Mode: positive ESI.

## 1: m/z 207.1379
81.0704: 4; 83.0497: 3; 85.0653: 13 = C5H9O+; 91.0546: 4; 93.0703: 8 = C7H9+; 95.0496: 5 = C6H7O+; 95.0859: 100 = C7H11+; 96.0892: 9; 105.0702: 9 = C8H9+; 107.0858: 20 = C8H11+; 109.0650: 7 = C7H9O+ (C6H10O lost); 109.1015: 4; 113.0599: 9 = C6H9O2+ (C7H10 lost); 119.0857: 20 = C9H11+ (C4H8O2 lost); 121.0650: 4; 121.1013: 15; 123.0805: 57; 123.1167: 6 = C9H15+ (C4H4O2 lost); 124.0839: 6; 131.0855: 5 = C10H11+ (C3H8O2 lost); 133.1011: 5; 135.1168: 10 = C10H15+ (C3H4O2 lost); 137.0960: 6 = C9H13O+ (C4H6O lost); 145.1012: 3; 147.0803: 7 = C10H11O+ (C3H8O lost); 147.1167: 15 = C11H15+ (C2H4O2 lost); 149.0960: 91; 150.0992: 11; 151.1480: 5 = C11H19+ (C2O2 lost); 161.0960: 4 = C11H13O+ (C2H6O lost); 161.1323: 20 = C12H17+ (CH2O2 lost); 165.1272: 16 = C11H17O+ (C2H2O lost); 171.1166: 5 = C13H15+ (2 H2O lost); 189.1272: 24 = C13H17O+ (H2O lost); 190.1306: 4; 207.1377: 54 = C13H19O2+ precursor
Result: Ion formula C13H19O2+; adduct and structure open. (p = 1.00). RT = 120 s

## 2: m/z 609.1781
111.0455: 1; 123.0456: 2; 167.0341: 1; 181.0518: 2; 205.0469: 18 = C9H10NaO4+; 206.0535: 2; 265.1428: 4 = C15H21O4+; 266.0798: 2 = C13H14O6+•; 266.1465: 3; 267.0571: 1; 267.0837: 14 = C11H16NaO6+; 267.1567: 2 = C13H24NaO4+; 268.0909: 1; 283.1540: 1; 307.1200: 1; 309.1338: 1; 323.1505: 1; 325.1672: 1; 365.0834: 4 = C15H18NaO9+; 366.0919: 1; 447.1345: 1 = C15H27O15+; 517.1419: 1; 609.1782: 100 = C26H34NaO15+ precursor
Result: Ion C26H34NaO15+, likely [M+Na]+ of C26H34O15; structure open. Likely class: Tannins. (p = 0.99). RT = 124 s.
Possible structures for C26H34O15 [M+Na]+ (probability): COc1cc(C(=O)OCC2OC(OC(CO)C(O)c3cc(OC)c(O)c(OC)c3)C(O)C(O)C2O)cc(OC)c1O, p=0.31; COc1cc(C(=O)OCC2OC(Oc3c(OC)cc(C(O)C(O)CO)cc3OC)C(O)C(O)C2O)cc(OC)c1O (in silico), p=0.11; none of these, p=0.58

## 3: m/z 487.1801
81.0342: 15 = C5H5O+; 85.0289: 45 = C4H5O2+; 86.0975: 8; 99.0445: 15 = C5H7O2+; 103.0393: 35 = C4H7O3+; 109.0287: 16 = C6H5O2+; 123.0444: 12 = C7H7O2+; 127.0391: 81 = C6H7O3+; 137.0596: 16 = C8H9O2+; 145.0496: 42 = C6H9O4+; 147.0457: 11; 153.0928: 11; 159.0822: 11; 179.0706: 12 = C10H11O3+; 181.0858: 60 = C10H13O3+; 184.0753: 8; 187.0778: 17; 191.0723: 9; 193.0859: 17 = C11H13O3+; 195.1019: 19 = C11H15O3+; 209.0807: 100 = C11H13O4+; 210.0870: 11; 211.0963: 12 = C11H15O4+; 215.0735: 9; 219.1014: 18 = C13H15O3+; 223.0958: 26 = C12H15O4+; 235.0961: 19 = C13H15O4+; 247.0967: 39 = C14H15O4+; 248.1030: 9; 261.1115: 28 = C15H17O4+; 265.1068: 30 = C14H17O5+; 289.1066: 55 = C16H17O5+; 290.1091: 12; 307.1180: 31 = C16H19O6+; 325.1335: 9; 335.0942: 12
Result: Ion formula C22H31O12+; adduct and structure open. (p = 0.98). RT = 123 s

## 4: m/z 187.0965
79.0548: 13 = C6H7+; 81.0704: 26 = C6H9+; 86.0606: 4; 93.0703: 4; 95.0860: 40 = C7H11+ (C2H4O4 lost); 96.0893: 4; 105.0702: 12 = C8H9+ (CH6O4 lost); 107.0859: 5 = C8H11+ (CH4O4 lost); 111.0807: 4 = C7H11O+ (C2H4O3 lost); 123.0806: 100; 124.0839: 11; 125.0961: 4; 135.0804: 4; 141.0909: 17 = C8H13O2+ (CH2O2 lost); 151.0753: 21 = C9H11O2+ (2 H2O lost); 153.0909: 6; 169.0859: 9 = C9H13O3+ (H2O lost); 187.0964: 10 = C9H15O4+ precursor
Result: Ion formula C9H15O4+; adduct and structure open. (p = 1.00). RT = 124 s

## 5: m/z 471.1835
83.0115: 1; 84.0192: 1; 95.0109: 1 = C3H4NaO2+; 96.0196: 1; 112.0143: 1; 113.0213: 2 = C3H6NaO3+; 126.0301: 1; 140.0699: 1; 157.0491: 1; 181.0497: 1 = C9H9O4+; 185.0420: 3 = C6H10NaO5+; 189.0546: 1 = C11H9O3+; 201.0370: 1 = C6H10NaO6+; 203.0523: 2 = C6H12NaO6+; 219.0628: 2 = C10H12NaO4+; 234.0641: 1; 234.0860: 16 = C11H15NaO4+•; 235.0910: 4; 259.0784: 5 = C9H16NaO7+; 260.0856: 1; 277.1041: 3 = C13H18NaO5+; 278.1124: 1; 279.1232: 1; 309.1323: 1 = C14H22NaO6+; 323.1169: 1; 396.1451: 1; 425.1533: 1; 440.1647: 1; 441.1722: 5 = C19H30NaO10+ (CH2O lost); 442.1759: 1; 471.1832: 100 = C20H32NaO11+ precursor
Result: Ion C20H32NaO11+, likely [M+Na]+ of C20H32O11; structure open. (p = 0.99). RT = 123 s.
Possible structures for C20H32O11 [M+Na]+ (probability): COc1cc(CCCO)cc(OC)c1OC(CO)COC1OC(CO)C(O)C(O)C1O (in silico), p=0.19; COc1cc(OC(CO)COC2OC(CO)C(O)C(O)C2O)c(OC)cc1CCCO, p=0.13; none of these, p=0.68

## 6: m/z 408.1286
78.0344: 5 = C5H4N+; 81.0340: 13 = C5H5O+; 85.0289: 10 = C4H5O2+; 97.0288: 7 = C5H5O2+; 99.0445: 6; 106.0290: 71 = C6H4NO+; 107.0324: 6; 109.0287: 24 = C6H5O2+; 123.0442: 5 = C7H7O2+; 124.0394: 100 = C6H6NO2+; 125.0428: 7; 127.0390: 13 = C6H7O3+; 141.0543: 3 = C7H9O3+; 167.0701: 3; 211.1328: 5; 250.0707: 44 = C12H12NO5+; 251.0740: 6; 268.0811: 33 = C12H14NO6+; 269.0846: 6; 276.1342: 8; 278.1608: 38; 408.1270: 11 = C19H22NO9+ precursor
Result: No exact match. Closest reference: Poliothrysoside, O=C(OCC1OC(Oc2ccc(O)cc2CO)C(O)C(O)C1O)c1ccccc1 ([M+H]+ 407.1337), shifted by +0.9952 (+N -CH). So [M+H]+ of C19H21NO9. The link is tentative. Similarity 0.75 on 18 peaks. RT = 125 s

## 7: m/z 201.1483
79.0548: 5 = C6H7+; 81.0705: 20 = C6H9+; 83.0861: 5 = C6H11+; 85.0654: 14 = C5H9O+; 93.0704: 30 = C7H9+; 95.0497: 10 = C6H7O+; 95.0860: 53 = C7H11+; 96.0892: 5; 97.0652: 100 = C6H9O+; 98.0685: 8; 99.0444: 8 = C5H7O2+; 99.0808: 85 = C6H11O+; 100.0841: 6; 105.0702: 11 = C8H9+ (C3H12O3 lost); 107.0859: 11 = C8H11+ (C3H10O3 lost); 109.0652: 5 = C7H9O+ (C4H12O2 lost); 109.1015: 7 = C8H13+ (C3H8O3 lost); 111.0807: 13 = C7H11O+ (C4H10O2 lost); 115.0756: 6 = C6H11O2+ (C5H10O lost); 119.0857: 4 = C9H11+ (C2H10O3 lost); 121.1013: 6; 123.0806: 6; 123.1171: 5 = C9H15+ (C2H6O3 lost); 127.0755: 5 = C7H11O2+ (C4H10O lost); 137.0962: 7 = C9H13O+ (C2H8O2 lost); 137.1325: 21 = C10H17+ (CH2O2 + H2O lost); 147.1167: 13 = C11H15+ (3 H2O lost); 153.1274: 13 = C10H17O+ (CH4O2 lost); 155.1068: 5 = C9H15O2+ (C2H6O lost); 156.1380: 5; 165.0913: 5; 165.1274: 20 = C11H17O+ (2 H2O lost); 183.1037: 6; 183.1379: 68 = C11H19O2+ (H2O lost); 184.1427: 9; 201.1478: 4 = C11H21O3+ precursor
Result: Ion C11H21O3+, likely [M+H]+ of C11H20O3; structure open. (p = 0.99). RT = 115 s

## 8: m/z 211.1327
93.0703: 8 = C7H9+; 95.0496: 32 = C6H7O+; 95.0859: 4 = C7H11+; 99.0444: 100 = C5H7O2+; 100.0477: 7; 107.0858: 4 = C8H11+; 109.0650: 24 = C7H9O+; 111.0806: 4; 133.1011: 9; 135.0804: 23; 151.1116: 12 = C10H15O+ (C2H4O2 lost); 153.0908: 15; 169.1221: 31 = C10H17O2+ (C2H2O lost); 170.1255: 4; 175.1115: 5 = C12H15O+ (2 H2O lost); 193.1221: 4 = C12H17O2+ (H2O lost); 211.1323: 7 = C12H19O3+ precursor
Result: Ion formula C12H19O3+; adduct and structure open. (p = 1.00). RT = 114 s

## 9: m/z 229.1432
93.0703: 7 = C7H9+; 95.0496: 68 = C6H7O+; 95.0859: 6 = C7H11+; 96.0529: 5; 99.0444: 100 = C5H7O2+; 100.0477: 7; 107.0858: 4 = C8H11+; 109.0651: 28 = C7H9O+; 109.1014: 3; 111.0807: 5 = C7H11O+; 123.0806: 3; 133.1012: 8; 135.0804: 17; 151.1117: 16 = C10H15O+ (C2H6O3 lost); 153.0909: 31; 154.0942: 4; 169.1222: 36 = C10H17O2+ (C2H4O2 lost); 170.1257: 5; 175.1114: 5 = C12H15O+ (3 H2O lost); 189.1273: 3; 193.1222: 6 = C12H17O2+ (2 H2O lost); 211.1327: 13 = C12H19O3+ (H2O lost)
Result: Ion formula C12H21O4+; adduct and structure open. (p = 1.00). RT = 116 s

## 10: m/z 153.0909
79.0548: 7 = C6H7+ (C3H6O2 lost); 81.0704: 7 = C6H9+ (C3H4O2 lost); 91.0547: 3; 93.0704: 11 = C7H9+ (C2H4O2 lost); 95.0496: 100 = C6H7O+ (C3H6O lost); 95.0859: 4 = C7H11+ (C2H2O2 lost); 96.0528: 8; 107.0858: 16 = C8H11+ (CH2O2 lost); 109.0650: 5 = C7H9O+ (C2H4O lost); 109.1015: 4 = C8H13+ (CO2 lost); 111.0443: 3; 111.0807: 7 = C7H11O+ (C2H2O lost); 113.9639: 5; 125.0961: 6; 135.0804: 12; 140.0469: 4; 153.0909: 11
Result: Ion formula C9H13O2+; adduct and structure open. (p = 1.00). RT = 118 s

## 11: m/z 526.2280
140.0681: 8; 211.0751: 100 = C14H11O2+; 212.0785: 18; 225.0909: 11 = C15H13O2+; 249.0908: 3; 251.1048: 12; 253.0856: 27 = C16H13O3+; 254.0888: 5; 257.0959: 6 = C19H13O+; 265.1219: 5 = C18H17O2+; 269.1165: 9 = C17H17O3+; 275.1061: 21 = C19H15O2+; 276.1096: 5; 283.0186: 8; 293.1166: 21; 294.1198: 5; 311.1272: 48; 312.1305: 13; 347.1484: 11 = C19H23O6+
Result: Ion C25H36NO11+, likely [M+NH4]+ of C25H32O11; structure open. (p = 0.99). RT = 118 s

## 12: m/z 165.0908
79.0548: 24 = C6H7+ (C4H6O2 lost); 81.0705: 26 = C6H9+ (C4H4O2 lost); 83.0496: 7 = C5H7O+ (C5H6O lost); 84.9602: 46; 91.0547: 25 = C7H7+ (C3H6O2 lost); 93.0704: 41 = C7H9+ (C3H4O2 lost); 95.0496: 27 = C6H7O+ (C4H6O lost); 95.0860: 38 = C7H11+ (C3H2O2 lost); 97.0651: 10 = C6H9O+ (C4H4O lost); 102.9707: 11; 105.0702: 47 = C8H9+ (C2H4O2 lost); 107.0494: 17 = C7H7O+ (C3H6O lost); 107.0858: 62 = C8H11+ (C2H2O2 lost); 109.0651: 94 = C7H9O+ (C3H4O lost); 109.1015: 14 = C8H13+ (C2O2 lost); 119.0857: 56 = C9H11+ (CH2O2 lost); 120.0821: 9; 120.0903: 7; 121.0650: 19 = C8H9O+ (C2H4O lost); 121.1013: 30; 123.0446: 20 = C7H7O2+ (C3H6 lost); 123.0806: 80; 123.1185: 8; 125.0598: 11 = C7H9O2+ (C3H4 lost); 125.0962: 20; 131.0858: 17; 133.0649: 44 = C9H9O+ (CH4O lost); 137.0598: 35 = C8H9O2+ (C2H4 lost); 137.0961: 38 = C9H13O+ (CO lost); 141.9790: 9; 147.0442: 7; 147.0804: 45 = C10H11O+ (H2O lost); 147.1170: 7; 149.0597: 15 = C9H9O2+ (CH4 lost); 149.0961: 37; 165.0908: 100 = C10H13O2+ precursor
Result: Ion formula C10H13O2+; adduct and structure open. (p = 1.00). RT = 124 s

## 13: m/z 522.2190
81.0346: 5; 85.0289: 54 = C4H5O2+; 97.0288: 22 = C5H5O2+; 99.0444: 13 = C5H7O2+; 103.0394: 70 = C4H7O3+; 109.0286: 14 = C6H5O2+; 127.0390: 100 = C6H7O3+; 128.0437: 7; 145.0494: 61 = C6H9O4+; 146.0546: 5; 163.0602: 40 = C6H11O5+; 164.0656: 5; 181.0524: 5; 181.0857: 51 = C10H13O3+; 182.0913: 7; 187.0617: 5; 195.1015: 32 = C11H15O3+; 199.0963: 35 = C10H15O4+; 205.0722: 4; 209.0805: 14 = C11H13O4+; 223.0957: 12 = C12H15O4+; 247.0991: 7; 251.1253: 12; 261.1160: 7; 265.1072: 17 = C14H17O5+; 267.1204: 9; 271.0863: 5; 279.1208: 9; 281.1351: 7; 283.1539: 4; 289.1082: 17; 290.1145: 5; 307.1180: 17; 447.3550: 5
Result: Ion C22H36NO13+, likely [M+NH4]+ of C22H32O13; structure open. (p = 0.99). RT = 119 s

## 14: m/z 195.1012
79.0548: 17 = C6H7+; 81.0705: 25 = C6H9+; 83.0497: 15 = C5H7O+; 93.0703: 37 = C7H9+; 95.0496: 51 = C6H7O+; 95.0860: 23 = C7H11+; 97.0653: 16 = C6H9O+ (C5H6O2 lost); 99.0445: 40 = C5H7O2+ (C6H8O lost); 105.0702: 21 = C8H9+ (C3H6O3 lost); 107.0494: 30 = C7H7O+ (C4H8O2 lost); 107.0859: 42 = C8H11+ (C3H4O3 lost); 109.0651: 40 = C7H9O+ (C4H6O2 lost); 109.1015: 31 = C8H13+ (C3H2O3 lost); 119.0857: 29 = C9H11+ (C2H4O3 lost); 121.0650: 19 = C8H9O+ (C3H6O2 lost); 121.1013: 18; 123.0807: 23; 125.0599: 26 = C7H9O2+ (C4H6O lost); 131.0856: 28 = C10H11+ (CH2O2 + H2O lost); 133.1013: 33; 135.0805: 81; 137.0598: 34 = C8H9O2+ (C3H6O lost); 137.0961: 65 = C9H13O+ (C2H2O2 lost); 147.0440: 40 = C9H7O2+ (C2H8O lost); 149.0960: 42; 151.0390: 35 = C8H7O3+ (C3H8 lost); 151.0754: 33 = C9H11O2+ (C2H4O lost); 151.1116: 24 = C10H15O+ (CO2 lost); 153.0909: 24; 159.0805: 16 = C11H11O+ (2 H2O lost); 163.0754: 18 = C10H11O2+ (CH4O lost); 167.0701: 18 = C9H11O3+ (C2H4 lost); 177.0909: 36 = C11H13O2+ (H2O lost); 179.0702: 35 = C10H11O3+ (CH4 lost); 179.1066: 33; 195.1013: 100 = C11H15O3+ precursor
Result: Ion formula C11H15O3+; adduct and structure open. (p = 1.00). RT = 123 s

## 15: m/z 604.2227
155.0703: 4 = C8H11O3+; 167.0702: 12 = C9H11O3+; 177.0545: 8 = C10H9O3+; 181.0494: 100 = C9H9O4+; 182.0527: 11; 199.0599: 8 = C9H11O5+; 209.0806: 7 = C11H13O4+; 227.0911: 7 = C11H15O5+; 325.0912: 7 = C15H17O8+; 343.1019: 5 = C15H19O9+
Result: Ion C26H38NO15+, likely [M+NH4]+ of C26H34O15; structure open. Likely class: Tannins. (p = 1.00). RT = 124 s.
Possible structures for C26H34O15 [M+NH4]+ (probability): COc1cc(C(=O)OCC2OC(OC(CO)C(O)c3cc(OC)c(O)c(OC)c3)C(O)C(O)C2O)cc(OC)c1O, p=0.45; COc1cc(C(=O)OCC2OC(Oc3c(OC)cc(C(O)C(O)CO)cc3OC)C(O)C(O)C2O)cc(OC)c1O (in silico), p=0.10; none of these, p=0.45

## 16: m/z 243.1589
81.0704: 22 = C6H9+; 83.0497: 14 = C5H7O+; 93.0703: 13 = C7H9+; 95.0496: 94 = C6H7O+; 95.0860: 22 = C7H11+; 97.0651: 15 = C6H9O+; 99.0444: 63 = C5H7O2+; 99.0807: 14 = C6H11O+; 101.0601: 26 = C5H9O2+; 105.0702: 15 = C8H9+; 107.0858: 36 = C8H11+; 109.0651: 46 = C7H9O+; 109.1014: 21 = C8H13+; 111.0808: 14 = C7H11O+; 119.0856: 21 = C9H11+; 121.0649: 14 = C8H9O+; 121.1013: 21; 123.0806: 66; 125.0598: 17 = C7H9O2+; 125.0961: 49; 127.0754: 23 = C7H11O2+; 137.0961: 15 = C9H13O+; 139.0753: 20 = C8H11O2+; 141.0908: 18 = C8H13O2+; 143.1066: 28 = C8H15O2+; 147.1167: 12 = C11H15+ (C2H8O4 lost); 149.0960: 86; 150.0994: 12; 151.0754: 17; 153.0909: 54; 161.1324: 12 = C12H17+ (CH6O4 lost); 167.1066: 32 = C10H15O2+ (C3H8O2 lost); 189.1272: 18 = C13H17O+ (3 H2O lost); 207.1378: 100 = C13H19O2+ (2 H2O lost); 208.1415: 17; 225.1483: 28 = C13H21O3+ (H2O lost)
Result: Ion formula C13H23O4+; adduct and structure open. (p = 1.00). RT = 126 s

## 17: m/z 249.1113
85.0654: 4 = C5H9O+; 93.0704: 4 = C7H9+; 95.0496: 4 = C6H7O+; 95.0859: 4 = C7H11+; 99.0444: 6 = C5H7O2+; 105.0703: 4 = C8H9+; 107.0858: 4 = C8H11+; 109.0650: 6 = C7H9O+; 111.0809: 4 = C7H11O+; 121.0650: 4 = C8H9O+; 123.0807: 4; 129.0700: 6 = C10H9+; 131.0856: 11 = C10H11+; 133.1012: 4; 135.0805: 4; 143.0857: 3 = C11H11+; 145.1011: 5 = C11H13+; 149.0962: 5; 157.0647: 4 = C11H9O+ (C3H8O3 lost); 159.0804: 21 = C11H11O+ (C3H6O3 lost); 161.0961: 7 = C11H13O+ (C3H4O3 lost); 171.0804: 4 = C12H11O+ (C2H6O3 lost); 173.0961: 5 = C12H13O+ (C2H4O3 lost); 175.0753: 3 = C11H11O2+ (C3H6O2 lost); 187.0753: 17 = C12H11O2+ (C2H6O2 lost); 189.0911: 9 = C12H13O2+ (C2H4O2 lost); 189.1270: 4; 191.0686: 7; 191.1065: 5 = C12H15O2+ (C2H2O2 lost); 204.0779: 8 = C12H12O3+•; 205.0838: 3; 209.0787: 5; 231.1016: 7 = C14H15O3+ (H2O lost); 231.1373: 3; 233.1172: 4; 249.1116: 100 = C14H17O4+ precursor
Result: Ion formula C14H17O4+; adduct and structure open. (p = 1.00). RT = 123 s

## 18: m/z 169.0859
79.0548: 35 = C6H7+ (C3H6O3 lost); 81.0704: 54 = C6H9+ (C3H4O3 lost); 82.0738: 4; 85.0290: 3 = C4H5O2+ (C5H8O lost); 93.0703: 10 = C7H9+ (C2H4O3 lost); 95.0496: 7 = C6H7O+ (C3H6O2 lost); 95.0860: 99 = C7H11+ (C2H2O3 lost); 96.0892: 9; 97.0652: 7 = C6H9O+ (C3H4O2 lost); 99.0080: 8 = C4H3O3+ (C5H10 lost); 99.0444: 4 = C5H7O2+ (C4H6O lost); 105.0702: 23 = C8H9+ (CH2O2 + H2O lost); 107.0859: 11 = C8H11+ (CH2O3 lost); 109.0287: 4 = C6H5O2+ (C3H8O lost); 109.0651: 35 = C7H9O+ (C2H4O2 lost); 109.1015: 6; 110.0685: 4; 111.0443: 15 = C6H7O2+ (C3H6O lost); 111.0807: 23 = C7H11O+ (C2H2O2 lost); 123.0806: 100; 123.1167: 4; 124.0839: 11; 125.0598: 11 = C7H9O2+ (C2H4O lost); 125.0961: 11; 127.1119: 3; 135.0804: 3; 141.0546: 10; 141.0909: 9 = C8H13O2+ (CO lost); 150.0619: 5; 151.0753: 23 = C9H11O2+ (H2O lost); 151.1116: 3; 152.0789: 3; 153.0910: 6; 159.0671: 3; 169.0864: 13 = C9H13O3+ precursor
Result: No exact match. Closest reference: Terrein, CCCC1CC(=O)C(=O)C1=O ([M+H]+ 155.0703), shifted by +14.0157 (+CH2). Ion C9H13O3+, neutral C9H12O3. The scaffold is a hypothesis. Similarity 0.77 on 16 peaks. RT = 125 s

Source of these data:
Listed for the study as a whole: Homo sapiens, environmental samples
Instrument: Orbitrap (Q-Exactive)
Preparation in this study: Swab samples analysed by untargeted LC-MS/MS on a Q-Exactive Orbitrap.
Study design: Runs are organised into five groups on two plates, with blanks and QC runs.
Run details: material: swab
Repository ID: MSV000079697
